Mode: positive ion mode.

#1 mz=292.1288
71.0607 (3), 81.8863 (1), 87.0554 (19, C3H7N2O+), 115.0506 (17, C4H7N2O2+ (loss of C10H11NO2)), 118.0653 (10, C8H8N+ (loss of C6H10N2O4)), 140.0688 (3), 150.0915 (72, C9H12NO+ (loss of C5H6N2O3)), 151.0953 (2), 178.0864 (3), 185.0484 (4), 203.0598 (7), 216.1136 (6, C12H14N3O+ (loss of C2H4O3)), 229.0386 (16), 232.9296 (6), 247.0491 (6), 260.1030 (100, C13H14N3O3+ (loss of CH4O)), 261.1055 (9), 292.1290 (27, C14H18N3O4+ (precursor))
-> Composition C14H18N3O4+; not identified further. This ion alone may not settle the call. (p = 0.94). Observed at 2.4 min.

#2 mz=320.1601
64.8917 (1), 76.9699 (2), 90.0552 (3, C3H8NO2+), 119.0489 (4, C8H7O+), 132.0766 (11, C4H10N3O2+ (loss of C12H12O2)), 136.9825 (2), 140.0683 (2), 160.1121 (7, C11H14N+ (loss of C5H8N2O4)), 161.0961 (51, C11H13O+ (loss of C5H9N3O3)), 168.0584 (2), 178.1230 (4, C11H16NO+ (loss of C5H6N2O3)), 188.1069 (10, C12H14NO+ (loss of C4H8N2O3)), 189.0908 (2), 261.1100 (2), 302.1490 (12, C16H20N3O3+ (loss of H2O)), 320.1603 (100, C16H22N3O4+ (precursor))
-> Ion formula probably C16H22N3O4+. This ion alone may not settle the call. (p = 0.54). Observed at 2.5 min.

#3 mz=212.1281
83.0215 (13), 84.9597 (7), 88.0758 (6, C4H10NO+ (loss of C7H8O2)), 88.9526 (19), 89.0599 (16), 106.9633 (5), 111.0676 (7), 122.0965 (7, C8H12N+ (loss of C3H6O3)), 124.0762 (12, C7H10NO+ (loss of C4H8O2)), 138.1280 (19, C9H16N+ (loss of C2H2O3)), 147.9899 (12), 151.1124 (5, C10H15O+ (loss of CH3NO2)), 153.0907 (4, C9H13O2+ (loss of C2H5NO)), 166.1226 (73, C10H16NO+ (loss of CH2O2)), 168.1023 (5, C9H14NO2+ (loss of C2H4O)), 184.1330 (5, C10H18NO2+ (loss of CO)), 195.1224 (5), 212.1283 (100, C11H18NO3+ (precursor))
-> Composition C11H18NO3+; not identified further. (p = 0.98). Observed at 2.8 min.

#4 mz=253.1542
78.9675 (4), 84.0810 (9, C5H10N+ (loss of C8H11NO3)), 84.9600 (5), 89.0062 (4), 90.9762 (4), 95.0856 (6, C7H11+ (loss of C6H10N2O3)), 96.0808 (27, C6H10N+ (loss of C7H11NO3)), 99.9871 (6), 109.1012 (5, C8H13+ (loss of C5H8N2O3)), 134.8332 (4), 162.1276 (7, C11H16N+ (loss of C2H5NO3)), 180.1378 (19, C11H18NO+ (loss of C2H3NO2)), 189.1386 (31, C12H17N2+ (loss of CH2O2 + H2O)), 207.1495 (5, C12H19N2O+ (loss of CH2O2)), 225.1596 (100, C12H21N2O2+ (loss of CO))
-> Ion formula probably C13H21N2O3+. (p = 0.85). Observed at 2.8 min.

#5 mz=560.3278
69.0340 (16, C4H5O+), 74.0604 (7), 80.0316 (4), 84.0443 (5), 87.0442 (31, C4H7O2+), 89.0598 (100, C4H9O2+), 99.0442 (31, C5H7O2+), 111.0441 (16, C6H7O2+), 125.0609 (5), 131.0704 (4, C6H11O3+), 133.0860 (55, C6H13O3+), 155.0710 (16, C8H11O3+), 173.0822 (7), 543.3001 (17, C24H47O13+ (loss of NH3))
-> Composition C24H50NO13+; not identified further. (p = 0.99). Observed at 2.8 min.

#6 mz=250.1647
59.0496 (62, C3H7O+ (loss of C8H17NO4)), 101.0597 (6, C5H9O2+ (loss of C6H15NO3)), 111.0444 (6, C6H7O2+ (loss of C5H17NO3)), 113.0597 (100, C6H9O2+ (loss of C5H15NO3)), 114.0630 (12), 117.0913 (11, C6H13O2+ (loss of C5H11NO3)), 121.0888 (9), 122.0965 (28), 143.0342 (5), 149.0965 (13, C10H13O+ (loss of CH11NO4)), 191.0708 (6), 191.1063 (30), 193.0860 (26), 203.9383 (11), 208.9430 (6), 226.9241 (13), 226.9539 (12), 232.9284 (6)
-> Composition C11H24NO5+; not identified further. (p = 0.93). Observed at 2.9 min.

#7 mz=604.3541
69.0340 (22, C4H5O+), 80.9082 (5), 87.0441 (41, C4H7O2+), 89.0598 (100, C4H9O2+), 99.0441 (34, C5H7O2+), 111.0442 (22, C6H7O2+), 125.0602 (5, C7H9O2+), 131.0699 (6, C6H11O3+), 133.0859 (68, C6H13O3+), 137.0602 (6, C8H9O2+), 155.0704 (26, C8H11O3+), 175.0974 (6, C8H15O4+), 177.1124 (19, C8H17O4+), 195.1225 (7, C8H19O5+), 218.9447 (6), 371.8566 (5), 406.0753 (5), 553.0942 (6)
-> Likely formula C26H50O14 ([M+NH4]+, ion C26H54NO14+). (p = 0.91). Observed at 2.9 min.
Structure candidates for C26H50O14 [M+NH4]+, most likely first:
  OCCOCCOCCOCCOCCOC1COC2C(OCCOCCOCCOCCOCCO)COC12 (in silico) 0.11
  OCCOCCOCCOCCOCCOCCOC1COC2C(OCCOCCOCCOCCO)COC12 (in silico) 0.04
  none of these 0.85

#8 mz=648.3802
69.0339 (10, C4H5O+), 83.0494 (9, C5H7O+), 87.0441 (35, C4H7O2+), 89.0597 (100, C4H9O2+), 99.0440 (30, C5H7O2+), 107.0704 (3), 111.0441 (16, C6H7O2+), 125.0598 (8, C7H9O2+), 129.0545 (3), 131.0702 (3), 133.0858 (60, C6H13O3+), 155.0704 (19, C8H11O3+), 173.0811 (6, C8H13O4+), 177.1124 (11, C8H17O4+), 199.0952 (5), 239.1489 (2), 261.1339 (3), 305.1584 (3)
-> Likely formula C28H54O15 ([M+NH4]+, ion C28H58NO15+). (p = 0.96). Observed at 3.0 min.
Structure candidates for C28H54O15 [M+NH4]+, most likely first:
  OCCOCCOCCOCCOCCOCCOC1COC2C(OCCOCCOCCOCCOCCO)COC12 (in silico) 0.14
  none of these 0.86
